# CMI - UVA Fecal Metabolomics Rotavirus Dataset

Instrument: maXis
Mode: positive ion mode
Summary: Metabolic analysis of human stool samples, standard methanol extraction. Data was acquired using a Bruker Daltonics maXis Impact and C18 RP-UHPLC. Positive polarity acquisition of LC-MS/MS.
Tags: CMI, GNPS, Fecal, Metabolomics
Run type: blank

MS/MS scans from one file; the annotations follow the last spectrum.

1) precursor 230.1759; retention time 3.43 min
83.0918=6  93.0692=7 [C7H9+]  95.0844=6  100.0822=6  109.0981=6
111.0802=23 [C7H11O+]  119.0880=7  120.0432=7  121.1031=14  123.0837=6
124.9914=7  135.1167=10 [C10H15+ (loss of C2H9NO3)]  137.0963=32 [C9H13O+ (loss of C3H11NO2)]  149.1286=6  149.9883=8
153.1217=6  173.0155=7  175.9853=7  177.1339=17  195.1077=6
195.1395=100 [C12H19O2+ (loss of H2O + NH3)]  196.1403=23  200.0663=6  207.1188=10  208.8965=6
213.1480=36 [C12H21O3+ (loss of NH3)]  214.1530=7  216.7505=7
2) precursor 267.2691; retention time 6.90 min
80.9462=5  81.0700=50 [C6H9+]  83.0852=62 [C6H11+]  84.0895=9  85.0637=6
85.1006=6 [C6H13+]  91.0214=4  95.0853=100 [C7H11+]  96.0846=4  97.1018=54 [C7H13+]
99.1153=4  109.1012=61 [C8H13+]  110.1062=10  111.1181=15 [C8H15+]  123.1200=37
125.1352=6  126.1355=6  137.1339=18  183.1738=5 [C12H23O+ (loss of C6H12)]  185.1911=4 [C12H25O+ (loss of C6H10)]
187.0100=4  193.1951=6 [C14H25+ (loss of C4H10O)]  213.1611=4  221.8361=4  249.2599=35
250.2581=5  251.0398=4  267.2672=16 [C18H35O+ (precursor)]
3) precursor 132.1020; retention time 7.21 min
78.9995=6  84.9595=5  86.0200=6  86.0965=100 [C5H12N+ (loss of CH2O2)]  88.0037=4
89.0032=9  97.0103=10  97.0642=3  97.9982=6  101.0142=7
105.0705=4  106.0160=6  111.0223=5  113.9662=4  132.1020=22 [C6H14NO2+ (precursor)]
4) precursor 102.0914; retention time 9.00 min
79.0187=4  84.0808=7 [C5H10N+ (loss of H2O)]  85.0647=5 [C5H9O+ (loss of NH3)]  86.0577=5  102.0912=100 [C5H12NO+ (precursor)]

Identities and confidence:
1 (230.1759): Composition C12H24NO3+; not identified further.
2 (267.2691): Composition C18H35O+; not identified further.
3 (132.1020): Likely formula C6H13NO2 ([M+H]+, ion C6H14NO2+). Class: Carboxylic acids and derivatives.
Chance of each structure for C6H13NO2 [M+H]+: 13% Leucine, CC(C)CC(N)C(=O)O | 6% Isoleucine, CCC(C)C(N)C(=O)O | 4% Norleucine, CCCCC(N)C(=O)O | 77% not listed
4 (102.0914): Composition C5H12NO+; not identified further.
